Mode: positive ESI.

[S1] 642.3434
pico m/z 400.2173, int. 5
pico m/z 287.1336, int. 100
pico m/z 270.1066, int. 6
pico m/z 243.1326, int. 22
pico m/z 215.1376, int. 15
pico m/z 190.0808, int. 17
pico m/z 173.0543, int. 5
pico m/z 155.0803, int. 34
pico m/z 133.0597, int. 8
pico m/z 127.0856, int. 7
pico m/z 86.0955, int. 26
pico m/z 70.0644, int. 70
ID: C28H48N7O10+; most likely C28H47N7O10 as [M+H]+. No structure assigned. (p = 0.96). Eluted at 596 s.
Annotated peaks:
  70.0644 C4H8N+
  86.0955 C5H12N+
  127.0856 C6H11N2O+
  133.0597 C4H9N2O3+
  155.0803 C7H11N2O2+
  173.0543 C6H9N2O4+
  190.0808 C6H12N3O4+
  215.1376 C10H19N2O3+
  270.1066 C11H16N3O5+
  287.1336 C11H19N4O5+

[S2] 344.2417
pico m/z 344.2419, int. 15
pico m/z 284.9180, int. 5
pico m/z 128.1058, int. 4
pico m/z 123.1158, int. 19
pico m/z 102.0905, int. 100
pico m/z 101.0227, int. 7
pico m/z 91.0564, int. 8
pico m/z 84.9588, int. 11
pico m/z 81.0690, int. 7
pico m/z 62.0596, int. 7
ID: C18H34NO5+; most likely C18H33NO5 as [M+H]+. No structure assigned. (p = 0.96). Eluted at 597 s.
Annotated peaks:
  62.0596 C2H8NO+
  81.0690 C6H9+
  101.0227 C4H5O3+
  102.0905 C5H12NO+
  123.1158 C9H15+
  128.1058 C7H14NO+
  344.2419 C18H34NO5+ (precursor)

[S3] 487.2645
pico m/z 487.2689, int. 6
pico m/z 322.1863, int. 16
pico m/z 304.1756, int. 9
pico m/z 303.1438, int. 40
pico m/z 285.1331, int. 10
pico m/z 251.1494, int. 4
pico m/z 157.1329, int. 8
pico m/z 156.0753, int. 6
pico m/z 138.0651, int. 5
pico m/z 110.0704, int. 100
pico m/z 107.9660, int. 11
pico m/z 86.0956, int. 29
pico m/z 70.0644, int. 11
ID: C24H35N6O5+; most likely C24H34N6O5 as [M+H]+. No structure assigned. Class: Polypeptides. (p = 0.99). Eluted at 599 s.
Structure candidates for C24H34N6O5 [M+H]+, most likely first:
  CC(C)CC(NC(=O)C(C)N)C(=O)NC(Cc1cnc[nH]1)C(=O)NC(Cc1ccccc1)C(=O)O (in silico) (0.09)
  CCC(C)C(NC(=O)C(C)N)C(=O)NC(Cc1cnc[nH]1)C(=O)NC(Cc1ccccc1)C(=O)O (in silico) (0.07)
  something else (0.84)
Annotated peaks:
  70.0644 C4H8N+
  86.0956 C5H12N+
  110.0704 C5H8N3+
  138.0651 C6H8N3O+
  156.0753 C6H10N3O2+
  157.1329 C8H17N2O+
  285.1331 C15H17N4O2+
  322.1863 C17H26N2O4+•

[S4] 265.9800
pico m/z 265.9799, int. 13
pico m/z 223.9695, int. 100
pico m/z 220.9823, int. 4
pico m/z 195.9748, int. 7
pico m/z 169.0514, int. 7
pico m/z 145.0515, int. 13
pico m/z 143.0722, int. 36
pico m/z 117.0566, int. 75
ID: Best ion formula, uncertain: C11H9BrNO2+. (p = 0.79). Eluted at 618 s.
Annotated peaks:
  117.0566 C8H7N+•
  143.0722 C10H9N+•
  145.0515 C9H7NO+•
  195.9748 C8H7BrN+ loss of C3H2O2
  223.9695 C9H7BrNO+ loss of C2H2O
  265.9799 C11H9BrNO2+ (precursor)

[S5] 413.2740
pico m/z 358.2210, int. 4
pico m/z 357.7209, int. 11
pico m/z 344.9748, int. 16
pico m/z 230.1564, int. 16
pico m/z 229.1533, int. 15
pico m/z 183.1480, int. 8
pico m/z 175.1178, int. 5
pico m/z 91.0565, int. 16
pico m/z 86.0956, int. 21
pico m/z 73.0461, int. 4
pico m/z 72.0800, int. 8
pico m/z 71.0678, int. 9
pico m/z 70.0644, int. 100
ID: C20H37N4O5+; most likely C20H36N4O5 as [M+H]+. No structure assigned. Class: Polypeptides. (p = 0.92). Eluted at 619 s.
Annotated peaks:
  70.0644 C4H8N+
  72.0800 C4H10N+
  86.0956 C5H12N+
  175.1178 C6H15N4O2+
  183.1480 C10H19N2O+
  229.1533 C11H21N2O3+

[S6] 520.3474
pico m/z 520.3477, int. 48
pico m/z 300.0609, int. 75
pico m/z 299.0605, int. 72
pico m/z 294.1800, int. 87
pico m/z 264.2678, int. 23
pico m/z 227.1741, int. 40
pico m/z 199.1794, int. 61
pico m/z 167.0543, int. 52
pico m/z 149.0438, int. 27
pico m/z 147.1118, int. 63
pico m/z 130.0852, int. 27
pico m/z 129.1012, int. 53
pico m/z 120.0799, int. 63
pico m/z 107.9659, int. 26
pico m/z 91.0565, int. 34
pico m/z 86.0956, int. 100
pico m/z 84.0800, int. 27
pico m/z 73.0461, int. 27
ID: C27H46N5O5+; most likely C27H45N5O5 as [M+H]+. No structure assigned. Class: Polypeptides. (p = 0.98). Eluted at 619 s.
Annotated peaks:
  84.0800 C5H10N+
  86.0956 C5H12N+
  120.0799 C8H10N+
  129.1012 C6H13N2O+
  130.0852 C6H12NO2+
  147.1118 C6H15N2O2+
  167.0543 C6H7N4O2+
  199.1794 C11H23N2O+
  227.1741 C12H23N2O2+
  520.3477 C27H46N5O5+ (precursor)

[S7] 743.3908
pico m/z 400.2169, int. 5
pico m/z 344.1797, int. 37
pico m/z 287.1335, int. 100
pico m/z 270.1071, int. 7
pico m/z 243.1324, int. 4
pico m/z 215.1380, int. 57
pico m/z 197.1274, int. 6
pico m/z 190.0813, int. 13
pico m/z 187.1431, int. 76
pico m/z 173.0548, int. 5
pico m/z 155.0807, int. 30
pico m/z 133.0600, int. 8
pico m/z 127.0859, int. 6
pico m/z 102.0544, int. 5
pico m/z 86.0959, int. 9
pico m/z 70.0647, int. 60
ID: C32H55N8O12+; most likely C32H54N8O12 as [M+H]+. No structure assigned. Class: Carboxylic acids and derivatives. (p = 0.94). Eluted at 622 s.
Annotated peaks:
  70.0647 C4H8N+
  86.0959 C5H12N+
  102.0544 C4H8NO2+
  127.0859 C6H11N2O+
  133.0600 C4H9N2O3+
  155.0807 C7H11N2O2+
  187.1431 C9H19N2O2+
  197.1274 C10H17N2O2+
  215.1380 C10H19N2O3+
  400.2169 C17H30N5O6+

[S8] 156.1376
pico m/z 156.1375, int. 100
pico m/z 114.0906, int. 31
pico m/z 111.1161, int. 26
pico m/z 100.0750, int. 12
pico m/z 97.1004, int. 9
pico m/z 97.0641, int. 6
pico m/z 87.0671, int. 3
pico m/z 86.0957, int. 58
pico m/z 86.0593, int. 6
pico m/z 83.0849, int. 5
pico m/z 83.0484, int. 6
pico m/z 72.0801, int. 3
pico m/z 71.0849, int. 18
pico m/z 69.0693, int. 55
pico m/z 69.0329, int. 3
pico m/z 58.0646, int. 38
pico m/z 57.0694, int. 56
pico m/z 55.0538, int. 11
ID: Ion formula C9H18NO+; adduct and structure open. (p = 1.00). Eluted at 623 s.
Annotated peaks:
  55.0538 C4H7+
  57.0694 C4H9+ loss of C5H9NO
  58.0646 C3H8N+ loss of C6H10O
  69.0329 C4H5O+ loss of C5H13N
  69.0693 C5H9+ loss of C4H9NO
  71.0849 C5H11+ loss of C4H7NO
  72.0801 C4H10N+ loss of C5H8O
  83.0484 C5H7O+ loss of C4H11N
  83.0849 C6H11+ loss of C3H7NO
  86.0593 C4H8NO+ loss of C5H10
  86.0957 C5H12N+ loss of C4H6O
  97.0641 C6H9O+ loss of C3H9N
  97.1004 C7H13+ loss of C2H5NO
  100.0750 C5H10NO+ loss of C4H8
  111.1161 C8H15+ loss of CH3NO
  114.0906 C6H12NO+ loss of C3H6
  156.1375 C9H18NO+ (precursor)

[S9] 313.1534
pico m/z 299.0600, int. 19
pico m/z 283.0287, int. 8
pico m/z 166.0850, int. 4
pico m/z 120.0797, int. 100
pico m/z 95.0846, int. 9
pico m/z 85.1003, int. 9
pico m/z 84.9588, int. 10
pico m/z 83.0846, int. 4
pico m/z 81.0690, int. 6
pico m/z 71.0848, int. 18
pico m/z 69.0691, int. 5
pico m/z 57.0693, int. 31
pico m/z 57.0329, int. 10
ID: Phe-Phe, NC(Cc1ccccc1)C(=O)NC(Cc1ccccc1)C(=O)O or a close isomer (C18H20N2O3, [M+H]+). Class: Carboxylic acids and derivatives. (p = 0.90). Eluted at 623 s.
Structure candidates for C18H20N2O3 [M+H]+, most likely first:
  Phe-Phe, NC(Cc1ccccc1)C(=O)NC(Cc1ccccc1)C(=O)O (0.90)
  something else (0.10)
Annotated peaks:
  57.0329 C3H5O+
  57.0693 C4H9+
  69.0691 C5H9+
  71.0848 C5H11+
  81.0690 C6H9+
  83.0846 C6H11+
  85.1003 C6H13+
  95.0846 C7H11+
  120.0797 C8H10N+
  166.0850 C9H12NO2+

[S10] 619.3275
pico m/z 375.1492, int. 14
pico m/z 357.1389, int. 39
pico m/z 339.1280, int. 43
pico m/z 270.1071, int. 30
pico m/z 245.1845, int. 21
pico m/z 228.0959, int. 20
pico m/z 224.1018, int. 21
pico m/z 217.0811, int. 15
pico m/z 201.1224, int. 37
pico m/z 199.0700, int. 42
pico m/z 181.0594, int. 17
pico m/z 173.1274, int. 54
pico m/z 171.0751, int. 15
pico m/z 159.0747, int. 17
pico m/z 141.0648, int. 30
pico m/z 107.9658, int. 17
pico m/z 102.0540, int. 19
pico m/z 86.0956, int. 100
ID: C26H47N6O11+; most likely C26H46N6O11 as [M+H]+. No structure assigned. (p = 0.95). Eluted at 630 s.
Annotated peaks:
  86.0956 C5H12N+
  102.0540 C4H8NO2+
  141.0648 C6H9N2O2+
  159.0747 C6H11N2O3+
  171.0751 C7H11N2O3+
  173.1274 C8H17N2O2+
  181.0594 C8H9N2O3+
  199.0700 C8H11N2O4+
  201.1224 C9H17N2O3+
  224.1018 C10H14N3O3+
  228.0959 C9H14N3O4+
  245.1845 C12H25N2O3+
  270.1071 C11H16N3O5+
  339.1280 C14H19N4O6+
  375.1492 C14H23N4O8+

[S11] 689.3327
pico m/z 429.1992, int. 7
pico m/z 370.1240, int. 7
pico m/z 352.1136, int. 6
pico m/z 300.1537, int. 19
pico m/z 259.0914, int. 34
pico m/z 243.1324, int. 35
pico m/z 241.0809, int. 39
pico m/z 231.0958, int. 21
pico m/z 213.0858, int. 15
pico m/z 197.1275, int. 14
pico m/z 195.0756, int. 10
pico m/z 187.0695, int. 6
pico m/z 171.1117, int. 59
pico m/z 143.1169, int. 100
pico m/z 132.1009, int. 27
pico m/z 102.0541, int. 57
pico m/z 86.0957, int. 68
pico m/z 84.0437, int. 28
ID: C29H49N6O13+; most likely C29H48N6O13 as [M+H]+. No structure assigned. (p = 0.98). Eluted at 642 s.
Annotated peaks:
  84.0437 C4H6NO+
  86.0957 C5H12N+
  102.0541 C4H8NO2+
  132.1009 C6H14NO2+
  143.1169 C7H15N2O+
  171.1117 C8H15N2O2+
  187.0695 C7H11N2O4+
  195.0756 C9H11N2O3+
  197.1275 C10H17N2O2+
  231.0958 C9H15N2O5+
  300.1537 C13H22N3O5+

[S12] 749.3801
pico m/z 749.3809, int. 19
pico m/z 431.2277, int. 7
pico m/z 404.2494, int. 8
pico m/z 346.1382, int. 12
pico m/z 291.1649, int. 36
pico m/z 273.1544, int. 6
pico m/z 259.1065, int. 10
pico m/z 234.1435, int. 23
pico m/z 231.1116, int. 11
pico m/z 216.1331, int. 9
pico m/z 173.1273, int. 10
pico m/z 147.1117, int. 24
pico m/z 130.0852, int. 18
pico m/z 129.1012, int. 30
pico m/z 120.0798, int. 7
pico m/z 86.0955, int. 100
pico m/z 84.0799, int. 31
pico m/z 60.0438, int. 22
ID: C34H53N8O11+; most likely C34H52N8O11 as [M+H]+. No structure assigned. Class: Polypeptides. (p = 0.94). Eluted at 643 s.
Annotated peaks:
  60.0438 C2H6NO+
  84.0799 C5H10N+
  86.0955 C5H12N+
  120.0798 C8H10N+
  129.1012 C6H13N2O+
  130.0852 C6H12NO2+
  147.1117 C6H15N2O2+
  173.1273 C8H17N2O2+
  216.1331 C9H18N3O3+
  231.1116 C13H15N2O2+
  259.1065 C14H15N2O3+
  749.3809 C34H53N8O11+ (precursor)

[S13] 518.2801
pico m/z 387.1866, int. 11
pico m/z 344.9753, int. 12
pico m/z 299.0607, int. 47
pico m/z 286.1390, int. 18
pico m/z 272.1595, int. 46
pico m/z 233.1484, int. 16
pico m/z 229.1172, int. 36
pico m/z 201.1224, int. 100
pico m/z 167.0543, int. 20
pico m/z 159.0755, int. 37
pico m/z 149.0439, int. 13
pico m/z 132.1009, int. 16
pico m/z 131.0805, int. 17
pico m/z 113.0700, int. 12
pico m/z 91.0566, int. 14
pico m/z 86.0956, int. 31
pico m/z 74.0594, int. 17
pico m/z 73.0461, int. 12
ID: C22H40N5O9+; most likely C22H39N5O9 as [M+H]+. No structure assigned. Class: Polypeptides. (p = 0.99). Eluted at 653 s.
Annotated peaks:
  74.0594 C3H8NO+
  86.0956 C5H12N+
  113.0700 C5H9N2O+
  131.0805 C5H11N2O2+
  132.1009 C6H14NO2+
  159.0755 C6H11N2O3+
  201.1224 C9H17N2O3+
  229.1172 C10H17N2O4+
  233.1484 C10H21N2O4+
  286.1390 C14H22O6+•
  299.0607 C12H13NO8+•

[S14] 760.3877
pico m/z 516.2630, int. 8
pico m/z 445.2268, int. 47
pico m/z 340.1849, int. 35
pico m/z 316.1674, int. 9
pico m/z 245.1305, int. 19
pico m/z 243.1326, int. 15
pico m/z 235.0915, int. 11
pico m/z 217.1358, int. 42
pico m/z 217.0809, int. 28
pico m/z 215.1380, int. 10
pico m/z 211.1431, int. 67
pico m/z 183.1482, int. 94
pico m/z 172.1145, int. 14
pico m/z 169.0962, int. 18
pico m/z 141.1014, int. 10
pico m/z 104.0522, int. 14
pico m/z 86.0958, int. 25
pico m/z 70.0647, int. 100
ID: C33H58N7O11S+; most likely C33H57N7O11S as [M+H]+. No structure assigned. Class: Polypeptides. (p = 0.97). Eluted at 654 s.
Annotated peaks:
  70.0647 C4H8N+
  86.0958 C5H12N+
  104.0522 C4H10NS+
  141.1014 C7H13N2O+
  169.0962 C8H13N2O2+
  172.1145 C9H18NS+
  183.1482 C10H19N2O+
  211.1431 C11H19N2O2+
  215.1380 C10H19N2O3+
  217.1358 C10H21N2OS+
  445.2268 C19H33N4O8+
  516.2630 C22H38N5O9+

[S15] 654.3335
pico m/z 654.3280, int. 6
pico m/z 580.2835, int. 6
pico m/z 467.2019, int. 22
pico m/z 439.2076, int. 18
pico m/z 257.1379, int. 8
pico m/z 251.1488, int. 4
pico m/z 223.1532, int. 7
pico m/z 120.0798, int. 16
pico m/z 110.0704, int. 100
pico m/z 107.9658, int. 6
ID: C31H44N9O7+; most likely C31H43N9O7 as [M+H]+. No structure assigned. Class: Polypeptides. (p = 0.99). Eluted at 656 s.
Structure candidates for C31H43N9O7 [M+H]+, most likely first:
  CC(C)CC(NC(=O)C(Cc1cnc[nH]1)NC(=O)C(Cc1ccccc1)NC(=O)C(C)NC(=O)C1CCC(=O)N1)C(=O)NCC(N)=O (in silico) (0.12)
  CCC(C)C(NC(=O)C(Cc1cnc[nH]1)NC(=O)C(Cc1ccccc1)NC(=O)C(C)NC(=O)C1CCC(=O)N1)C(=O)NCC(N)=O (in silico) (0.03)
  something else (0.85)
Annotated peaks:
  110.0704 C5H8N3+
  120.0798 C8H10N+
  251.1488 C12H19N4O2+
  257.1379 C14H17N4O+
  580.2835 C29H38N7O6+ loss of C2H6N2O
  654.3280 C31H44N9O7+ (precursor)

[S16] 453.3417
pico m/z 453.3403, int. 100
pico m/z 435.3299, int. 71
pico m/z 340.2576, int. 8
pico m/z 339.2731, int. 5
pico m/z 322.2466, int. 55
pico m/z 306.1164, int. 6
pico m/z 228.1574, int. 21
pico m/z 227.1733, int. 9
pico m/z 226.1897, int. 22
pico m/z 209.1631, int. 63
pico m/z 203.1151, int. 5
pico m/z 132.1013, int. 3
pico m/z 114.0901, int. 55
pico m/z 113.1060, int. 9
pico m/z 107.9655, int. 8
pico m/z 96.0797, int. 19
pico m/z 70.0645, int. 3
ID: Ion formula C24H45N4O4+; adduct and structure open. Class: Lactams. (p = 0.99). Eluted at 663 s.
Annotated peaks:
  70.0645 C4H8N+
  96.0797 C6H10N+
  113.1060 C6H13N2+
  114.0901 C6H12NO+
  132.1013 C6H14NO2+
  209.1631 C12H21N2O+
  226.1897 C12H24N3O+
  227.1733 C12H23N2O2+
  228.1574 C12H22NO3+
  322.2466 C18H32N3O2+
  339.2731 C18H35N4O2+
  340.2576 C18H34N3O3+
  435.3299 C24H43N4O3+ loss of H2O
  453.3403 C24H45N4O4+ (precursor)

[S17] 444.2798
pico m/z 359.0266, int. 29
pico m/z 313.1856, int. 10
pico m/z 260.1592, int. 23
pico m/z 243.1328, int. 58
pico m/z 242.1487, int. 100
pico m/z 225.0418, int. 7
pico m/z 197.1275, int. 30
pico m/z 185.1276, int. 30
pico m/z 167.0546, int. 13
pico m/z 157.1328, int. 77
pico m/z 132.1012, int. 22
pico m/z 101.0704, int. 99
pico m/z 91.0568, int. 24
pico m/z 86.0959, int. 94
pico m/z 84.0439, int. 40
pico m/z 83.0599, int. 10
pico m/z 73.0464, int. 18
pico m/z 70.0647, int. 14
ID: C20H38N5O6+; most likely C20H37N5O6 as [M+H]+. No structure assigned. (p = 0.99). Eluted at 666 s.
Annotated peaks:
  70.0647 C4H8N+
  83.0599 C4H7N2+
  84.0439 C4H6NO+
  86.0959 C5H12N+
  101.0704 C4H9N2O+
  132.1012 C6H14NO2+
  157.1328 C8H17N2O+
  185.1276 C9H17N2O2+
  197.1275 C10H17N2O2+
  242.1487 C11H20N3O3+
  243.1328 C11H19N2O4+
  260.1592 C11H22N3O4+
  313.1856 C14H25N4O4+

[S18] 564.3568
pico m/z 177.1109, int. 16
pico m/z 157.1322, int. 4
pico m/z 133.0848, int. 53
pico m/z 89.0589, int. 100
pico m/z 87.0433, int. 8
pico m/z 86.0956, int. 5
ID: Ion formula C24H54NO13+; adduct and structure open. Class: Organooxygen compounds. (p = 1.00). Eluted at 666 s.
Annotated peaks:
  87.0433 C4H7O2+
  89.0589 C4H9O2+
  133.0848 C6H13O3+
  177.1109 C8H17O4+

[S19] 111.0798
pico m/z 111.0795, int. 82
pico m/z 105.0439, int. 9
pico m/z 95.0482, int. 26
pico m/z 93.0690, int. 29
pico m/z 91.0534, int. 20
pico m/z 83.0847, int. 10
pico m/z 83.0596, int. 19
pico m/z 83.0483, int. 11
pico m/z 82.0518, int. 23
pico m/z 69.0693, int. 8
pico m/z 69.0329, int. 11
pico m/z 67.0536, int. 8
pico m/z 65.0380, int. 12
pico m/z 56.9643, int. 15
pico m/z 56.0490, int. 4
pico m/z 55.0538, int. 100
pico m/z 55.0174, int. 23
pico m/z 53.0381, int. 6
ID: Ion formula C7H11O+; adduct and structure open. (p = 0.93). Eluted at 676 s.
Annotated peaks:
  53.0381 C4H5+ loss of C3H6O
  55.0174 C3H3O+ loss of C4H8
  55.0538 C4H7+ loss of C3H4O
  65.0380 C5H5+ loss of C2H6O
  67.0536 C5H7+ loss of C2H4O
  69.0329 C4H5O+ loss of C3H6
  69.0693 C5H9+ loss of C2H2O
  83.0483 C5H7O+ loss of C2H4
  83.0847 C6H11+ loss of CO
  93.0690 C7H9+ loss of H2O
  95.0482 C6H7O+ loss of CH4
  111.0795 C7H11O+ (precursor)

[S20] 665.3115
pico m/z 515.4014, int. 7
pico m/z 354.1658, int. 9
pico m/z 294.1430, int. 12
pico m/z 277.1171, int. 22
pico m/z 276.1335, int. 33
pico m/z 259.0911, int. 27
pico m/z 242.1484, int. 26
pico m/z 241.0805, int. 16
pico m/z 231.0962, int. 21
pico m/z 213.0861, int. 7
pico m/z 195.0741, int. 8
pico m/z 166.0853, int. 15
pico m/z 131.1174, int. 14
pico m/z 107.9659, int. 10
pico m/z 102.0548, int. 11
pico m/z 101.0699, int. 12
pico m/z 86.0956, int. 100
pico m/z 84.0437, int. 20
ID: C30H45N6O11+; most likely C30H44N6O11 as [M+H]+. No structure assigned. Class: Carboxylic acids and derivatives. (p = 0.99). Eluted at 681 s.
Structure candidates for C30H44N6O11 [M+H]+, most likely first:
  CC(C)CC(NC(=O)C(CCC(=O)O)NC(=O)C(N)CCC(=O)O)C(=O)NC(CCC(N)=O)C(=O)NC(Cc1ccccc1)C(=O)O (in silico) (0.15)
  something else (0.85)
Annotated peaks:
  84.0437 C4H6NO+
  86.0956 C5H12N+
  101.0699 C4H9N2O+
  102.0548 C4H8NO2+
  131.1174 C6H15N2O+
  166.0853 C9H12NO2+
  195.0741 C9H11N2O3+
  242.1484 C11H20N3O3+
  276.1335 C16H20O4+•
  294.1430 C14H20N3O4+

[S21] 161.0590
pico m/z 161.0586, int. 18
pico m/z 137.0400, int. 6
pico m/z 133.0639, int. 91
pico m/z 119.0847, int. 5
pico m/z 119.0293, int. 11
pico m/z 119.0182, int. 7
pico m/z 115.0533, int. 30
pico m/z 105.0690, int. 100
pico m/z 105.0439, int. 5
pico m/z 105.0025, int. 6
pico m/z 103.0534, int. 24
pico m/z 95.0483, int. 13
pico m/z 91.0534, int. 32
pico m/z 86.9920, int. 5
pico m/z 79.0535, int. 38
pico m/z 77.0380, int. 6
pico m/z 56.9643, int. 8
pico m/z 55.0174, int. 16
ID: Ion formula C10H9O2+; adduct and structure open. (p = 1.00). Eluted at 683 s.
Annotated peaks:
  55.0174 C3H3O+
  77.0380 C6H5+ loss of C4H4O2
  79.0535 C6H7+ loss of C4H2O2
  91.0534 C7H7+ loss of C3H2O2
  95.0483 C6H7O+ loss of C4H2O
  103.0534 C8H7+ loss of C2H2O2
  105.0690 C8H9+ loss of C2O2
  115.0533 C9H7+ loss of CH2O2
  133.0639 C9H9O+ loss of CO
  161.0586 C10H9O2+ (precursor)

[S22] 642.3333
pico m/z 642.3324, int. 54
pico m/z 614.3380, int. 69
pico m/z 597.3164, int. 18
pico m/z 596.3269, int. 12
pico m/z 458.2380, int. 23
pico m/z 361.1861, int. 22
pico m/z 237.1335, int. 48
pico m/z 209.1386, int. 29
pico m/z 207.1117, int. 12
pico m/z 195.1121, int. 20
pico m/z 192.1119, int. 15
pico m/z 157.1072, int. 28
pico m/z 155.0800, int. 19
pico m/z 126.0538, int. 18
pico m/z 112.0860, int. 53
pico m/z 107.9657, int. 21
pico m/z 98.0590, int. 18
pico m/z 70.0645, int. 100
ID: C30H44N9O7+; most likely C30H43N9O7 as [M+H]+. No structure assigned. Class: Carboxylic acids and derivatives. (p = 0.98). Eluted at 694 s.
Annotated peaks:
  70.0645 C4H8N+
  98.0590 C5H8NO+
  112.0860 C5H10N3+
  126.0538 C6H8NO2+
  155.0800 C7H11N2O2+
  157.1072 C6H13N4O+
  192.1119 C10H14N3O+
  195.1121 C10H15N2O2+
  207.1117 C11H15N2O2+
  209.1386 C10H17N4O+
  237.1335 C11H17N4O2+
  361.1861 C19H21N8+
  596.3269 C29H42N9O5+ loss of CH2O2
  614.3380 C29H44N9O6+ loss of CO
  642.3324 C30H44N9O7+ (precursor)

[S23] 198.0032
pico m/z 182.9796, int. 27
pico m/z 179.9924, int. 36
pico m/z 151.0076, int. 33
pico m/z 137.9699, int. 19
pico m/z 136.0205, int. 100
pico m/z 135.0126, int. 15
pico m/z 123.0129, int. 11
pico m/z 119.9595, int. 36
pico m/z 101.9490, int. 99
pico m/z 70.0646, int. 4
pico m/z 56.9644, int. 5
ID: C8H8NOS2+; most likely C8H7NOS2 as [M+H]+. No structure assigned. Class: Benzothiazoles. (p = 0.92). Eluted at 701 s.
Structure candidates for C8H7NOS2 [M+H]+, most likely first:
  2-methylsulfinyl-1,3-benzothiazole, CS(=O)c1nc2ccccc2s1 (in silico) (0.21)
  something else (0.79)
Annotated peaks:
  123.0129 C6H5NS+•
  135.0126 C7H5NS+•
  136.0205 C7H6NS+ loss of CH2OS
  151.0076 C7H5NOS+•
  179.9924 C8H6NS2+ loss of H2O
  182.9796 C7H5NOS2+•

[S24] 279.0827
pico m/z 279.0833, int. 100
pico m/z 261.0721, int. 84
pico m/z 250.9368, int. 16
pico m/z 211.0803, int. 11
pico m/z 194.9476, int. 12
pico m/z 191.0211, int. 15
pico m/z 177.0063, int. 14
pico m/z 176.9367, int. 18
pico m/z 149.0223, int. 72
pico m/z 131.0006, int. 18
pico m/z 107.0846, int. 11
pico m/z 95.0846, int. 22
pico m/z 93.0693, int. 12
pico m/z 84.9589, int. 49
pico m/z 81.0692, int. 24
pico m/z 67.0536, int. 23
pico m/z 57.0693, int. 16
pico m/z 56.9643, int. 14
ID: C12H16NaO6+; most likely C12H16O6 as [M+Na]+. No structure assigned. (p = 0.92). Eluted at 702 s.
Annotated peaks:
  57.0693 C4H9+
  67.0536 C5H7+
  81.0692 C6H9+
  93.0693 C7H9+
  95.0846 C7H11+
  107.0846 C8H11+
  149.0223 C8H5O3+
  261.0721 C12H14NaO5+ loss of H2O
  279.0833 C12H16NaO6+ (precursor)

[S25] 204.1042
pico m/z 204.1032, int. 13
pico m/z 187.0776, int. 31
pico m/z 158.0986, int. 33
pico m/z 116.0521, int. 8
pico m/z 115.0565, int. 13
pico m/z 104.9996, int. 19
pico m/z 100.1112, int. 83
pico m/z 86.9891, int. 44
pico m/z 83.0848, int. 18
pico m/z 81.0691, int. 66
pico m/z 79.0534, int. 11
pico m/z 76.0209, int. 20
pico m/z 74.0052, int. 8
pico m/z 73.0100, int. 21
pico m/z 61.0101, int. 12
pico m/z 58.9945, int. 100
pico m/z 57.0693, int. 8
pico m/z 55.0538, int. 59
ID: Ion formula C9H18NO2S+; adduct and structure open. Class: Carboxylic acids and derivatives. (p = 1.00). Eluted at 702 s.
Annotated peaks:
  55.0538 C4H7+
  57.0693 C4H9+
  58.9945 C2H3S+
  61.0101 C2H5S+
  73.0100 C3H5S+
  74.0052 C2H4NS+
  76.0209 C2H6NS+
  79.0534 C6H7+
  81.0691 C6H9+
  83.0848 C6H11+
  86.9891 C3H3OS+
  100.1112 C6H14N+
  104.9996 C3H5O2S+ loss of C6H13N
  115.0565 C6H11S+ loss of C3H7NO2
  116.0521 C5H10NS+ loss of C4H8O2
  158.0986 C8H16NS+ loss of CH2O2
  187.0776 C9H15O2S+ loss of NH3
  204.1032 C9H18NO2S+ (precursor)

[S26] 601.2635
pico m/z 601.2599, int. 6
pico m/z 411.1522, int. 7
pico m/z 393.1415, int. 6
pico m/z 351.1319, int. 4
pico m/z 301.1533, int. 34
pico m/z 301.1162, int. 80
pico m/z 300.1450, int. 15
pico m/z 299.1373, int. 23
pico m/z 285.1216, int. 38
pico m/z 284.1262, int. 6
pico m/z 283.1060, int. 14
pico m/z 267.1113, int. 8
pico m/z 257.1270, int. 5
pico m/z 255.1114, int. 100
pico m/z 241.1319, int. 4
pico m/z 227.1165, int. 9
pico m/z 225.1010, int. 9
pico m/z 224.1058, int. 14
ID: C33H37N4O7+; most likely C33H36N4O7 as [M+H]+. No structure assigned. Class: Tetrapyrroles and derivatives. (p = 0.98). Eluted at 704 s.
Annotated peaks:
  224.1058 C15H14NO+
  225.1010 C14H13N2O+
  227.1165 C14H15N2O+
  241.1319 C15H17N2O+
  255.1114 C15H15N2O2+
  257.1270 C15H17N2O2+
  267.1113 C16H15N2O2+
  283.1060 C16H15N2O3+
  284.1262 C17H18NO3+
  285.1216 C16H17N2O3+
  299.1373 C17H19N2O3+
  300.1450 C17H20N2O3+•
  301.1162 C16H17N2O4+
  301.1533 C17H21N2O3+
  351.1319 C20H19N2O4+
  393.1415 C22H21N2O5+
  411.1522 C22H23N2O6+
  601.2599 C33H37N4O7+ (precursor)

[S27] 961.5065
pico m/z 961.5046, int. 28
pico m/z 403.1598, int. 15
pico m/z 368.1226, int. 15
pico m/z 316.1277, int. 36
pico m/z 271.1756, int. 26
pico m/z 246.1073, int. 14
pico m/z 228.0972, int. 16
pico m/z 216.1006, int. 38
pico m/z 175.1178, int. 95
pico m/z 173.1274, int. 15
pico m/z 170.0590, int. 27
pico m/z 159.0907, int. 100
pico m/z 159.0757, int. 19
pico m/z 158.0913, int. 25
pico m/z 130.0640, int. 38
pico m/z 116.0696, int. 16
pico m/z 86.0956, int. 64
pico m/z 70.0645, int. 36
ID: C43H69N12O13+; most likely C43H68N12O13 as [M+H]+. No structure assigned. Class: Polypeptides. (p = 0.92). Eluted at 710 s.
Annotated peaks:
  70.0645 C4H8N+
  86.0956 C5H12N+
  116.0696 C5H10NO2+
  130.0640 C9H8N+
  158.0913 C6H12N3O2+
  159.0757 C6H11N2O3+
  159.0907 C10H11N2+
  170.0590 C11H8NO+
  173.1274 C8H17N2O2+
  175.1178 C6H15N4O2+
  216.1006 C13H14NO2+
  228.0972 C10H10N7+
  403.1598 C20H19N8O2+
  961.5046 C43H69N12O13+ (precursor)

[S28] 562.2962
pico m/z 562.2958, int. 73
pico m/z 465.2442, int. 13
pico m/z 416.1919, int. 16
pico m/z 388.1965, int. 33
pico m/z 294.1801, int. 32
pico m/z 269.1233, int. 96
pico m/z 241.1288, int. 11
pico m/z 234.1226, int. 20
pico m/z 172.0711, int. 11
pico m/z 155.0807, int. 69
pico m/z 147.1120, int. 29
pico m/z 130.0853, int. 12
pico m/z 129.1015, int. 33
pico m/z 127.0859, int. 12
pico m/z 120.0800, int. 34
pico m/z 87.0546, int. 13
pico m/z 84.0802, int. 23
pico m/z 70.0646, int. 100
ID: C26H40N7O7+; most likely C26H39N7O7 as [M+H]+. No structure assigned. Class: Polypeptides. (p = 1.00). Eluted at 715 s.
Structure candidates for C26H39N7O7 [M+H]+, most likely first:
  NCCCCC(NC(=O)C(Cc1ccccc1)NC(=O)C(CC(N)=O)NC(=O)CNC(=O)C1CCCN1)C(=O)O (in silico) (0.22)
  something else (0.78)
Annotated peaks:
  70.0646 C4H8N+
  84.0802 C5H10N+
  87.0546 C3H7N2O+
  120.0800 C8H10N+
  127.0859 C6H11N2O+
  129.1015 C6H13N2O+
  130.0853 C6H12NO2+
  147.1120 C6H15N2O2+
  155.0807 C7H11N2O2+
  172.0711 C6H10N3O3+
  234.1226 C12H16N3O2+
  241.1288 C12H19NO4+•
  269.1233 C11H17N4O4+
  294.1801 C17H26O4+•
  388.1965 C21H28N2O5+•
  562.2958 C26H40N7O7+ (precursor)

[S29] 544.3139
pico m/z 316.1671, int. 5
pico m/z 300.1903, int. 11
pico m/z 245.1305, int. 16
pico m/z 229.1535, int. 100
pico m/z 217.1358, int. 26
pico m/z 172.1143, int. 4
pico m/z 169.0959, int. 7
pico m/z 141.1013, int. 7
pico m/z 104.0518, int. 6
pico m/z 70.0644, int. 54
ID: C25H46N5O6S+; most likely C25H45N5O6S as [M+H]+. No structure assigned. Class: Polypeptides. (p = 1.00). Eluted at 716 s.
Annotated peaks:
  70.0644 C4H8N+
  104.0518 C4H10NS+
  141.1013 C7H13N2O+
  169.0959 C8H13N2O2+
  172.1143 C9H18NS+
  217.1358 C10H21N2OS+
  229.1535 C11H21N2O3+
  300.1903 C14H26N3O4+
  316.1671 C14H26N3O3S+

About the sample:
Species: Homo sapiens
MS platform: Orbitrap Fusion Lumos
Sample metadata: method: C18 HSS T3, positive mode; group: suite 3 material A; extract: cold ethanol protein precipitation; material: plasma (NIST RM 8231 suite)
Data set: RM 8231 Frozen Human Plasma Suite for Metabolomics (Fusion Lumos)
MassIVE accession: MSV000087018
